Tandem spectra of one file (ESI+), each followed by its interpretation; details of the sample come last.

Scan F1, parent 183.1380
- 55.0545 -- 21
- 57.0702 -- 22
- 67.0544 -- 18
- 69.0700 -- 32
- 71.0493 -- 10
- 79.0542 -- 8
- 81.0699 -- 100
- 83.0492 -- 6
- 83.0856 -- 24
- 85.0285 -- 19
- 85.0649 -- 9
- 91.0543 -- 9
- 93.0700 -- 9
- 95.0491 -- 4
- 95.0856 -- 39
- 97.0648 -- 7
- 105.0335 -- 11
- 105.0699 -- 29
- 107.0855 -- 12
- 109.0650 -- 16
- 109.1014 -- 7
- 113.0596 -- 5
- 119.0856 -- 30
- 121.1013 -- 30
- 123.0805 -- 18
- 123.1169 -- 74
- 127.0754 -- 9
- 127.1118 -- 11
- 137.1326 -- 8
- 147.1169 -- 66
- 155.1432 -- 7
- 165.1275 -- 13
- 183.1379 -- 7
Composition C11H19O2+; not identified further. Estimated probability 1.00. Observed at 20.4 min.
Assigned peaks: 55.0545 = C4H7+ | 57.0702 = C4H9+ | 67.0544 = C5H7+ | 69.0700 = C5H9+ | 71.0493 = C4H7O+ | 79.0542 = C6H7+ | 81.0699 = C6H9+ | 83.0492 = C5H7O+ | 83.0856 = C6H11+ | 85.0285 = C4H5O2+ | 85.0649 = C5H9O+ | 91.0543 = C7H7+ | 93.0700 = C7H9+ | 95.0491 = C6H7O+ | 95.0856 = C7H11+ | 97.0648 = C6H9O+ | 105.0699 = C8H9+ | 107.0855 = C8H11+ | 109.0650 = C7H9O+ | 109.1014 = C8H13+ | 113.0596 = C6H9O2+ | 119.0856 = C9H11+ | 121.1013 = C9H13+ | 123.0805 = C8H11O+ | 123.1169 = C9H15+ | 127.0754 = C7H11O2+ | 127.1118 = C8H15O+ | 137.1326 = C10H17+ | 147.1169 = C11H15+ | 155.1432 = C10H19O+ | 165.1275 = C11H17O+ | 183.1379 = precursor

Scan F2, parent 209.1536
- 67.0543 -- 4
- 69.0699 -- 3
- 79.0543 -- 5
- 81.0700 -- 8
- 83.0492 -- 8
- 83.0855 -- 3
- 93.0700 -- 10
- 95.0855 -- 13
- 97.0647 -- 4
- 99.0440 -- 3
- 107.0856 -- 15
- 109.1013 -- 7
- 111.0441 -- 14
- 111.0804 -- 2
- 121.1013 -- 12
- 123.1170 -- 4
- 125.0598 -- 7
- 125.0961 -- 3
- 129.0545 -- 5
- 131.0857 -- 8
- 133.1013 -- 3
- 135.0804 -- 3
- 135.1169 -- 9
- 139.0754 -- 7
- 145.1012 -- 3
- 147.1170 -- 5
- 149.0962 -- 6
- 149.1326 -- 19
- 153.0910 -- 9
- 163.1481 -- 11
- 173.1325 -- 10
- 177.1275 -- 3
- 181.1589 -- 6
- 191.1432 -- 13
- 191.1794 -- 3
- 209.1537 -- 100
Composition C13H21O2+; not identified further. Estimated probability 1.00. Observed at 20.2 min.
Assigned peaks: 67.0543 = C5H7+ | 69.0699 = C5H9+ | 79.0543 = C6H7+ | 81.0700 = C6H9+ | 83.0492 = C5H7O+ | 83.0855 = C6H11+ | 93.0700 = C7H9+ | 95.0855 = C7H11+ | 97.0647 = C6H9O+ | 99.0440 = C5H7O2+ | 107.0856 = C8H11+ | 109.1013 = C8H13+ | 111.0441 = C6H7O2+ | 111.0804 = C7H11O+ | 121.1013 = C9H13+ | 123.1170 = C9H15+ | 125.0598 = C7H9O2+ | 125.0961 = C8H13O+ | 131.0857 = C10H11+ | 133.1013 = C10H13+ | 135.0804 = C9H11O+ | 135.1169 = C10H15+ | 139.0754 = C8H11O2+ | 145.1012 = C11H13+ | 147.1170 = C11H15+ | 149.0962 = C10H13O+ | 149.1326 = C11H17+ | 153.0910 = C9H13O2+ | 163.1481 = C12H19+ | 173.1325 = C13H17+ | 177.1275 = C12H17O+ | 181.1589 = C12H21O+ | 191.1432 = C13H19O+ | 209.1537 = precursor

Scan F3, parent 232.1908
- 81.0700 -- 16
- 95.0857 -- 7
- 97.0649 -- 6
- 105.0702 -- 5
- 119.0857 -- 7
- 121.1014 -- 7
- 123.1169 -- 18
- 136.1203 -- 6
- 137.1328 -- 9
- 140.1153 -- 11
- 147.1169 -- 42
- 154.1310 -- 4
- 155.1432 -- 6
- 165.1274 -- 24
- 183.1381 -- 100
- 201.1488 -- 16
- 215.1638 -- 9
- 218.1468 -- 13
Composition C12H26NO3+; not identified further. Likely class: Fatty Acyls. Estimated probability 1.00. Observed at 20.5 min.
Assigned peaks: 81.0700 = C6H9+ | 95.0857 = C7H11+ | 97.0649 = C6H9O+ | 105.0702 = C8H9+ | 119.0857 = C9H11+ | 121.1014 = C9H13+ | 123.1169 = C9H15+ | 137.1328 = C10H17+ | 147.1169 = C11H15+ | 155.1432 = C10H19O+ | 165.1274 = C11H17O+ | 183.1381 = C11H19O2+ | 201.1488 = C11H21O3+ | 215.1638 = C12H23O3+

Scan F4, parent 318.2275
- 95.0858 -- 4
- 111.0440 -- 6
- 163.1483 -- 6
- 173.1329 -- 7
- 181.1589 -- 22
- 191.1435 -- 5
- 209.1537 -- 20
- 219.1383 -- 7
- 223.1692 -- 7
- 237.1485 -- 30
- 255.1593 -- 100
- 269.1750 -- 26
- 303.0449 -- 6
Ion C16H32NO5+, likely [M+NH4]+ of C16H28O5; structure open. Estimated probability 0.96. Observed at 20.4 min.
Assigned peaks: 95.0858 = C7H11+ | 111.0440 = C6H7O2+ | 163.1483 = C12H19+ | 173.1329 = C13H17+ | 181.1589 = C12H21O+ | 191.1435 = C13H19O+ | 209.1537 = C13H21O2+ | 219.1383 = C14H19O2+ | 223.1692 = C14H23O2+ | 237.1485 = C14H21O3+ | 255.1593 = C14H23O4+ | 269.1750 = C15H25O4+

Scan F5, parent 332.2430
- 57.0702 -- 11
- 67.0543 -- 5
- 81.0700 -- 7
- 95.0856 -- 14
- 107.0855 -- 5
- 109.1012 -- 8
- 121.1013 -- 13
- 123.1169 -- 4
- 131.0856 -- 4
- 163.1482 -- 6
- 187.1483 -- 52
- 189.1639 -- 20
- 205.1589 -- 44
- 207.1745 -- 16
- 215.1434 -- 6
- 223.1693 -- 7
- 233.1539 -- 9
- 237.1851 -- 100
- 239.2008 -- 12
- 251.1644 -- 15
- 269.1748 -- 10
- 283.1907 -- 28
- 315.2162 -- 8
Composition C17H34NO5+; not identified further. Estimated probability 1.00. Observed at 20.3 min.
Assigned peaks: 57.0702 = C4H9+ | 67.0543 = C5H7+ | 81.0700 = C6H9+ | 95.0856 = C7H11+ | 107.0855 = C8H11+ | 109.1012 = C8H13+ | 121.1013 = C9H13+ | 123.1169 = C9H15+ | 131.0856 = C10H11+ | 163.1482 = C12H19+ | 187.1483 = C14H19+ | 189.1639 = C14H21+ | 205.1589 = C14H21O+ | 207.1745 = C14H23O+ | 215.1434 = C15H19O+ | 223.1693 = C14H23O2+ | 233.1539 = C15H21O2+ | 237.1851 = C15H25O2+ | 239.2008 = C15H27O2+ | 251.1644 = C15H23O3+ | 269.1748 = C15H25O4+ | 283.1907 = C16H27O4+ | 315.2162 = C17H31O5+

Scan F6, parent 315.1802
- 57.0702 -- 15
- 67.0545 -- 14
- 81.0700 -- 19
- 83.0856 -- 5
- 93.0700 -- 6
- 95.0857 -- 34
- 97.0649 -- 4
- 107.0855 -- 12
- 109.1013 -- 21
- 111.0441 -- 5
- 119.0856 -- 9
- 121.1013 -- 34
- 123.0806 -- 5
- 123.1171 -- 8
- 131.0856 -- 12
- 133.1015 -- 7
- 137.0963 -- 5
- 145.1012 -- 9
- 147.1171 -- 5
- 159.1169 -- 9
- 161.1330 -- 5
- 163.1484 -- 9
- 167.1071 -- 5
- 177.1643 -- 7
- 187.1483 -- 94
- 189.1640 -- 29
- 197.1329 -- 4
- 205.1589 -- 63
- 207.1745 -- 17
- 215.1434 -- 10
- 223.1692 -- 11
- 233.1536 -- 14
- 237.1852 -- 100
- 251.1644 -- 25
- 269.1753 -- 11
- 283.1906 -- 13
Composition C16H27O6+; not identified further. Estimated probability 0.91. Observed at 20.3 min.
Assigned peaks: 57.0702 = C4H9+ | 67.0545 = C5H7+ | 81.0700 = C6H9+ | 83.0856 = C6H11+ | 93.0700 = C7H9+ | 95.0857 = C7H11+ | 97.0649 = C6H9O+ | 107.0855 = C8H11+ | 109.1013 = C8H13+ | 111.0441 = C6H7O2+ | 119.0856 = C9H11+ | 121.1013 = C9H13+ | 123.0806 = C8H11O+ | 123.1171 = C9H15+ | 131.0856 = C10H11+ | 133.1015 = C10H13+ | 137.0963 = C9H13O+ | 145.1012 = C11H13+ | 147.1171 = C11H15+ | 159.1169 = C12H15+ | 161.1330 = C12H17+ | 163.1484 = C12H19+ | 167.1071 = C10H15O2+ | 177.1643 = C13H21+ | 187.1483 = C14H19+ | 189.1640 = C14H21+ | 197.1329 = C15H17+ | 205.1589 = C14H21O+ | 207.1745 = C14H23O+ | 215.1434 = C15H19O+ | 223.1692 = C14H23O2+ | 233.1536 = C15H21O2+ | 237.1852 = C15H25O2+ | 251.1644 = C15H23O3+ | 269.1753 = C15H25O4+

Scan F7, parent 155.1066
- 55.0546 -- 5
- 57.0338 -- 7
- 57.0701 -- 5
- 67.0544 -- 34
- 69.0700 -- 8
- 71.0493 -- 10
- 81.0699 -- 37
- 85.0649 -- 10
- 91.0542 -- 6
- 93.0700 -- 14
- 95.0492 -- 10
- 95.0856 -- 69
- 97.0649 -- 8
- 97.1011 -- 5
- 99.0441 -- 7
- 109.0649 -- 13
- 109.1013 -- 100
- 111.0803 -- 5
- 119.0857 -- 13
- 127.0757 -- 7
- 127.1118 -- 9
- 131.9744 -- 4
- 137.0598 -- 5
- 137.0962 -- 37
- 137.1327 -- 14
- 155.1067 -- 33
Ion C9H15O2+, likely [M+H]+ of C9H14O2; structure open. Estimated probability 0.82. Observed at 20.2 min.
Structure candidates for C9H14O2 [M+H]+, most likely first: 5-pent-1-enyloxolan-2-one, CCCC=CC1CCC(=O)O1, p=0.18 | something else, p=0.82
Assigned peaks: 55.0546 = C4H7+ | 57.0338 = C3H5O+ | 57.0701 = C4H9+ | 67.0544 = C5H7+ | 69.0700 = C5H9+ | 71.0493 = C4H7O+ | 81.0699 = C6H9+ | 85.0649 = C5H9O+ | 91.0542 = C7H7+ | 93.0700 = C7H9+ | 95.0492 = C6H7O+ | 95.0856 = C7H11+ | 97.0649 = C6H9O+ | 97.1011 = C7H13+ | 99.0441 = C5H7O2+ | 109.0649 = C7H9O+ | 109.1013 = C8H13+ | 111.0803 = C7H11O+ | 119.0857 = C9H11+ | 127.0757 = C7H11O2+ | 127.1118 = C8H15O+ | 137.0962 = C9H13O+ | 155.1067 = precursor

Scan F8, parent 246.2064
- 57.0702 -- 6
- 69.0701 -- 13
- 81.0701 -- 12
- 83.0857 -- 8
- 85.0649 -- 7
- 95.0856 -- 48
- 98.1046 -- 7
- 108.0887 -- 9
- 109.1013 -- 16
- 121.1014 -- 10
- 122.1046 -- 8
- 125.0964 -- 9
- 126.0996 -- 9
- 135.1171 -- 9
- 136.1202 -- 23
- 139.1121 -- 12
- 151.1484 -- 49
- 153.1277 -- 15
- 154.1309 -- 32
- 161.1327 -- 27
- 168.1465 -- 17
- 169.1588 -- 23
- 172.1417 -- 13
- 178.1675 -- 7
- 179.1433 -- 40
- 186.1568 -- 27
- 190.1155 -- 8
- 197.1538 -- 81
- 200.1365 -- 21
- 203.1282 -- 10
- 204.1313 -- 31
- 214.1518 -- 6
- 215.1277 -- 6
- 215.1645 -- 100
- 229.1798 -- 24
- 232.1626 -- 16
Ion C13H28NO3+, likely [M+NH4]+ of C13H24O3; structure open. Estimated probability 0.95. Observed at 20.4 min.
Assigned peaks: 57.0702 = C4H9+ | 69.0701 = C5H9+ | 81.0701 = C6H9+ | 83.0857 = C6H11+ | 85.0649 = C5H9O+ | 95.0856 = C7H11+ | 109.1013 = C8H13+ | 121.1014 = C9H13+ | 125.0964 = C8H13O+ | 135.1171 = C10H15+ | 151.1484 = C11H19+ | 153.1277 = C10H17O+ | 161.1327 = C12H17+ | 169.1588 = C11H21O+ | 179.1433 = C12H19O+ | 197.1538 = C12H21O2+ | 215.1645 = C12H23O3+ | 229.1798 = C13H25O3+

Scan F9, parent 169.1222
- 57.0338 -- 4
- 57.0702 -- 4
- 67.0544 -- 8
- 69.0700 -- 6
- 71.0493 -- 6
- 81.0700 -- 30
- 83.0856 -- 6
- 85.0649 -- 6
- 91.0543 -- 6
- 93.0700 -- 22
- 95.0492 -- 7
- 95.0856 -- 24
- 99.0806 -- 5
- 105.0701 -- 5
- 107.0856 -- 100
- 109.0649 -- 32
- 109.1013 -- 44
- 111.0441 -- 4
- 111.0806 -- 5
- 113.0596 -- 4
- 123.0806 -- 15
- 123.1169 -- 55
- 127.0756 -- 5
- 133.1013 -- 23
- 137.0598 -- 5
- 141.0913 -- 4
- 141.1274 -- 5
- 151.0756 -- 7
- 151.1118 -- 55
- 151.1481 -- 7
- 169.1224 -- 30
Composition C10H17O2+; not identified further. Estimated probability 1.00. Observed at 20.2 min.
Assigned peaks: 57.0338 = C3H5O+ | 57.0702 = C4H9+ | 67.0544 = C5H7+ | 69.0700 = C5H9+ | 71.0493 = C4H7O+ | 81.0700 = C6H9+ | 83.0856 = C6H11+ | 85.0649 = C5H9O+ | 91.0543 = C7H7+ | 93.0700 = C7H9+ | 95.0492 = C6H7O+ | 95.0856 = C7H11+ | 99.0806 = C6H11O+ | 105.0701 = C8H9+ | 107.0856 = C8H11+ | 109.0649 = C7H9O+ | 109.1013 = C8H13+ | 111.0441 = C6H7O2+ | 111.0806 = C7H11O+ | 113.0596 = C6H9O2+ | 123.0806 = C8H11O+ | 123.1169 = C9H15+ | 127.0756 = C7H11O2+ | 133.1013 = C10H13+ | 141.0913 = C8H13O2+ | 141.1274 = C9H17O+ | 151.1118 = C10H15O+ | 169.1224 = precursor

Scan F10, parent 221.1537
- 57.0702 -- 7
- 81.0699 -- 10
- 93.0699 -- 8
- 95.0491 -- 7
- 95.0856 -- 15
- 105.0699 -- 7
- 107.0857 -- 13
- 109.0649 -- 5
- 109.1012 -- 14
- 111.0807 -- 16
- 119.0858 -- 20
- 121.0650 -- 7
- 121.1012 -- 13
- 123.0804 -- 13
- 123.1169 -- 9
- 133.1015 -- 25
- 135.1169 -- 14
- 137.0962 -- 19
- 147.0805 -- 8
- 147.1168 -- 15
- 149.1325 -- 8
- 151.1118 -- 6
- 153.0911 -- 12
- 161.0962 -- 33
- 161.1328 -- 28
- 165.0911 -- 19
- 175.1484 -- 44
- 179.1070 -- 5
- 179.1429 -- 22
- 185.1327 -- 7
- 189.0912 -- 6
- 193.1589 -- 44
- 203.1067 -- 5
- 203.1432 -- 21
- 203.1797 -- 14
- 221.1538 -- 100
Composition C14H21O2+; not identified further. Estimated probability 1.00. Observed at 20.4 min.
Assigned peaks: 57.0702 = C4H9+ | 81.0699 = C6H9+ | 93.0699 = C7H9+ | 95.0491 = C6H7O+ | 95.0856 = C7H11+ | 105.0699 = C8H9+ | 107.0857 = C8H11+ | 109.0649 = C7H9O+ | 109.1012 = C8H13+ | 111.0807 = C7H11O+ | 119.0858 = C9H11+ | 121.0650 = C8H9O+ | 121.1012 = C9H13+ | 123.0804 = C8H11O+ | 123.1169 = C9H15+ | 133.1015 = C10H13+ | 135.1169 = C10H15+ | 137.0962 = C9H13O+ | 147.0805 = C10H11O+ | 147.1168 = C11H15+ | 149.1325 = C11H17+ | 151.1118 = C10H15O+ | 153.0911 = C9H13O2+ | 161.0962 = C11H13O+ | 161.1328 = C12H17+ | 165.0911 = C10H13O2+ | 175.1484 = C13H19+ | 179.1070 = C11H15O2+ | 179.1429 = C12H19O+ | 185.1327 = C14H17+ | 193.1589 = C13H21O+ | 203.1432 = C14H19O+ | 221.1538 = precursor

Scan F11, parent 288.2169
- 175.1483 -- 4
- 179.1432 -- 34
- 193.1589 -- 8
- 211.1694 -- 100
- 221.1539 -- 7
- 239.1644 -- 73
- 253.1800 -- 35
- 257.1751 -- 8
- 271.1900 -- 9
Composition C15H30NO4+; not identified further. Estimated probability 1.00. Observed at 20.3 min.
Assigned peaks: 175.1483 = C13H19+ | 179.1432 = C12H19O+ | 193.1589 = C13H21O+ | 211.1694 = C13H23O2+ | 221.1539 = C14H21O2+ | 239.1644 = C14H23O3+ | 253.1800 = C15H25O3+ | 257.1751 = C14H25O4+ | 271.1900 = C15H27O4+

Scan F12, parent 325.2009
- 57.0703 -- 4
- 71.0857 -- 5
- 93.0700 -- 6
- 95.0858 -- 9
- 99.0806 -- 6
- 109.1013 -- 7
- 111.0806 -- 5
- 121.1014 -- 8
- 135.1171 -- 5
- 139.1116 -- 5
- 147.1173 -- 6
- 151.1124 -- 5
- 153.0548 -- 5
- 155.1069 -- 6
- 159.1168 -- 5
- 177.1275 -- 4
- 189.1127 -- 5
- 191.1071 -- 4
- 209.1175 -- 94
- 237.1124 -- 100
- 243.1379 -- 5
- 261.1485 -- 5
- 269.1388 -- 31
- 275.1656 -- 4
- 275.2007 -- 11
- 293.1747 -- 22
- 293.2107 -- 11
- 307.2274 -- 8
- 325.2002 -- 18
Tentative composition C18H29O5+. Estimated probability 0.82. Observed at 20.5 min.
Assigned peaks: 57.0703 = C4H9+ | 71.0857 = C5H11+ | 93.0700 = C7H9+ | 95.0858 = C7H11+ | 99.0806 = C6H11O+ | 109.1013 = C8H13+ | 111.0806 = C7H11O+ | 121.1014 = C9H13+ | 135.1171 = C10H15+ | 139.1116 = C9H15O+ | 147.1173 = C11H15+ | 151.1124 = C10H15O+ | 153.0548 = C8H9O3+ | 155.1069 = C9H15O2+ | 159.1168 = C12H15+ | 177.1275 = C12H17O+ | 189.1127 = C9H17O4+ | 191.1071 = C12H15O2+ | 209.1175 = C12H17O3+ | 237.1124 = C13H17O4+ | 243.1379 = C16H19O2+ | 261.1485 = C16H21O3+ | 269.1388 = C14H21O5+ | 293.1747 = C17H25O4+ | 325.2002 = precursor

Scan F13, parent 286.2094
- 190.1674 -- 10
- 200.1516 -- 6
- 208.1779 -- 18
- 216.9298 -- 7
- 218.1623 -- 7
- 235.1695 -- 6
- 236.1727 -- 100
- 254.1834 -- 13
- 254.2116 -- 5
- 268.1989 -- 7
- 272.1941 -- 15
Unassigned. Observed at 20.3 min.

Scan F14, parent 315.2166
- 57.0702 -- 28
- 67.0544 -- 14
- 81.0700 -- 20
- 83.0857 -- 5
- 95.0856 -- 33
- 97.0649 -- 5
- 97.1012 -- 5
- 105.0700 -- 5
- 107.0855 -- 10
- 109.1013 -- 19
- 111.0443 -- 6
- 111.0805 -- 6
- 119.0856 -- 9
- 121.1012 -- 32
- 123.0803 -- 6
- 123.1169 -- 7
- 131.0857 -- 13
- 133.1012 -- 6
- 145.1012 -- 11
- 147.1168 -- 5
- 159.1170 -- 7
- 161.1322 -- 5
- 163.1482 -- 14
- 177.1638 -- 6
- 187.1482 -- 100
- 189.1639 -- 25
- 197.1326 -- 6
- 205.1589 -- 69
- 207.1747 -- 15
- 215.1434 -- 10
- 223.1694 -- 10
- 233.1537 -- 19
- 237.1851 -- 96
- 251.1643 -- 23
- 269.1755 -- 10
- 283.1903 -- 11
Ion C17H31O5+, likely [M+H]+ of C17H30O5; structure open. Estimated probability 0.97. Observed at 20.3 min.
Assigned peaks: 57.0702 = C4H9+ | 67.0544 = C5H7+ | 81.0700 = C6H9+ | 83.0857 = C6H11+ | 95.0856 = C7H11+ | 97.0649 = C6H9O+ | 97.1012 = C7H13+ | 105.0700 = C8H9+ | 107.0855 = C8H11+ | 109.1013 = C8H13+ | 111.0443 = C6H7O2+ | 111.0805 = C7H11O+ | 119.0856 = C9H11+ | 121.1012 = C9H13+ | 123.0803 = C8H11O+ | 123.1169 = C9H15+ | 131.0857 = C10H11+ | 133.1012 = C10H13+ | 145.1012 = C11H13+ | 147.1168 = C11H15+ | 159.1170 = C12H15+ | 161.1322 = C12H17+ | 163.1482 = C12H19+ | 177.1638 = C13H21+ | 187.1482 = C14H19+ | 189.1639 = C14H21+ | 197.1326 = C15H17+ | 205.1589 = C14H21O+ | 207.1747 = C14H23O+ | 215.1434 = C15H19O+ | 223.1694 = C14H23O2+ | 233.1537 = C15H21O2+ | 237.1851 = C15H25O2+ | 251.1643 = C15H23O3+ | 269.1755 = C15H25O4+ | 283.1903 = C16H27O4+

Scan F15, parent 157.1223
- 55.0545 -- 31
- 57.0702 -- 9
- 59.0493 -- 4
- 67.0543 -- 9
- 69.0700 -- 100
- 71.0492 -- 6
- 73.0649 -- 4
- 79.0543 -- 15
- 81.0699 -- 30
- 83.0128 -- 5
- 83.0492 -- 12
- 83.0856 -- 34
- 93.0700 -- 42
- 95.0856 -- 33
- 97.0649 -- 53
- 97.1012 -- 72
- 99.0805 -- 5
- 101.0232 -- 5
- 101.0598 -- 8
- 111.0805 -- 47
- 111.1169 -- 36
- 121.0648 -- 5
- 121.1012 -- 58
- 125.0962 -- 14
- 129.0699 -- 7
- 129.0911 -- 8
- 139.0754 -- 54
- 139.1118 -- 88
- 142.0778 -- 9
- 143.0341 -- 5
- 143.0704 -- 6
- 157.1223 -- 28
Ion C9H17O2+, likely [M+H]+ of C9H16O2; structure open. Likely class: Lactones. Estimated probability 0.94. Observed at 20.5 min.
Structure candidates for C9H16O2 [M+H]+, most likely first: Hept-trans-2-en-1-yl acetate, CCCCC=CCOC(C)=O, p=0.03 | hex-2-en-1-yl propanoate, CCCC=CCOC(=O)CC, p=0.03 | Delta-nonalactone, CCCCC1CCCC(=O)O1, p=0.03 | Allyl hexanoate, C=CCOC(=O)CCCCC, p=0.03 | something else, p=0.88
Assigned peaks: 55.0545 = C4H7+ | 57.0702 = C4H9+ | 59.0493 = C3H7O+ | 67.0543 = C5H7+ | 69.0700 = C5H9+ | 71.0492 = C4H7O+ | 73.0649 = C4H9O+ | 79.0543 = C6H7+ | 81.0699 = C6H9+ | 83.0492 = C5H7O+ | 83.0856 = C6H11+ | 93.0700 = C7H9+ | 95.0856 = C7H11+ | 97.0649 = C6H9O+ | 97.1012 = C7H13+ | 99.0805 = C6H11O+ | 101.0598 = C5H9O2+ | 111.0805 = C7H11O+ | 111.1169 = C8H15+ | 121.1012 = C9H13+ | 125.0962 = C8H13O+ | 129.0911 = C7H13O2+ | 139.1118 = C9H15O+ | 157.1223 = precursor

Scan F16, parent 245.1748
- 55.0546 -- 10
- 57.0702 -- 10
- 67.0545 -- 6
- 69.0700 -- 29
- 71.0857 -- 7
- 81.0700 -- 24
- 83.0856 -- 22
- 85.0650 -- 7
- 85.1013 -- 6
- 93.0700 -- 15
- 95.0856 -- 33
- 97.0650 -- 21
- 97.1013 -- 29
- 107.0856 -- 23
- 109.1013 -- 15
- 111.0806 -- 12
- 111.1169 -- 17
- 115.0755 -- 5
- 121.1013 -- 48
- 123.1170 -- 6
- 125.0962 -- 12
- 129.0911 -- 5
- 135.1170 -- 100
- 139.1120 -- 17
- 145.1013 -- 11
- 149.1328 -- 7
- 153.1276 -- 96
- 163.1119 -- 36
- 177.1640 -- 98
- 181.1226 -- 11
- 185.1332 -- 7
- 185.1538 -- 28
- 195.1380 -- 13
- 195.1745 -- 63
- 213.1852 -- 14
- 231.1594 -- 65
Ion C13H25O4+, likely [M+H]+ of C13H24O4; structure open. Likely class: Fatty Acyls. Estimated probability 0.95. Observed at 20.3 min.
Structure candidates for C13H24O4 [M+H]+, most likely first: Dimethyl undecanedioate, COC(=O)CCCCCCCCCC(=O)OC, p=0.14 | 12-methoxy-12-oxododecanoic acid, COC(=O)CCCCCCCCCCC(=O)O, p=0.04 | something else, p=0.82
Assigned peaks: 55.0546 = C4H7+ | 57.0702 = C4H9+ | 67.0545 = C5H7+ | 69.0700 = C5H9+ | 71.0857 = C5H11+ | 81.0700 = C6H9+ | 83.0856 = C6H11+ | 85.0650 = C5H9O+ | 85.1013 = C6H13+ | 93.0700 = C7H9+ | 95.0856 = C7H11+ | 97.0650 = C6H9O+ | 97.1013 = C7H13+ | 107.0856 = C8H11+ | 109.1013 = C8H13+ | 111.0806 = C7H11O+ | 111.1169 = C8H15+ | 115.0755 = C6H11O2+ | 121.1013 = C9H13+ | 123.1170 = C9H15+ | 125.0962 = C8H13O+ | 129.0911 = C7H13O2+ | 135.1170 = C10H15+ | 139.1120 = C9H15O+ | 145.1013 = C11H13+ | 149.1328 = C11H17+ | 153.1276 = C10H17O+ | 163.1119 = C11H15O+ | 181.1226 = C11H17O2+ | 185.1538 = C11H21O2+ | 195.1380 = C12H19O2+ | 231.1594 = C12H23O4+

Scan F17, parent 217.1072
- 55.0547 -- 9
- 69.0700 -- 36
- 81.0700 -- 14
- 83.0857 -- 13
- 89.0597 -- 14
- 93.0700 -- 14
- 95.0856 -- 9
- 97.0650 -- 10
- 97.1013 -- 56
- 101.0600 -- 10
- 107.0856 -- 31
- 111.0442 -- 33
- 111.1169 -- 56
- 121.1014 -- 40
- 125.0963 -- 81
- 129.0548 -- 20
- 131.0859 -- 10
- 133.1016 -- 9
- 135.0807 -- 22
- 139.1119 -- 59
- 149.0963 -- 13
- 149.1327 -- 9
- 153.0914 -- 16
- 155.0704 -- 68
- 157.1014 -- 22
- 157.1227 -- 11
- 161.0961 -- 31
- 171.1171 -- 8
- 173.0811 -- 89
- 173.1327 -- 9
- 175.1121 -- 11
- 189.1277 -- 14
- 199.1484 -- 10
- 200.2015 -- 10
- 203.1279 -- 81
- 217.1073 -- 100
Composition C10H17O5+; not identified further. Estimated probability 0.95. Observed at 20.3 min.
Assigned peaks: 55.0547 = C4H7+ | 69.0700 = C5H9+ | 81.0700 = C6H9+ | 83.0857 = C6H11+ | 89.0597 = C4H9O2+ | 93.0700 = C7H9+ | 95.0856 = C7H11+ | 97.0650 = C6H9O+ | 97.1013 = C7H13+ | 101.0600 = C5H9O2+ | 107.0856 = C8H11+ | 111.0442 = C6H7O2+ | 111.1169 = C8H15+ | 121.1014 = C9H13+ | 125.0963 = C8H13O+ | 129.0548 = C6H9O3+ | 135.0807 = C9H11O+ | 139.1119 = C9H15O+ | 153.0914 = C9H13O2+ | 155.0704 = C8H11O3+ | 173.0811 = C8H13O4+ | 217.1073 = precursor

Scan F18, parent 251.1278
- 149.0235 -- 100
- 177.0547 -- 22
Ion C14H19O4+, likely [M+H]+ of C14H18O4; structure open. Likely class: Benzene and substituted derivatives. Estimated probability 0.97. Observed at 20.3 min.
Structure candidates for C14H18O4 [M+H]+, most likely first: 2-O-butyl 1-O-ethyl benzene-1,2-dicarboxylate, CCCCOC(=O)c1ccccc1C(=O)OCC, p=0.15 | something else, p=0.85
Assigned peaks: 149.0235 = C8H5O3+ | 177.0547 = C10H9O3+

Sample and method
Source given for the study: environmental samples
Method: laboratory 24
Material: algae extract 5% in marine DOM
Extract: PPL solid-phase extraction
Title: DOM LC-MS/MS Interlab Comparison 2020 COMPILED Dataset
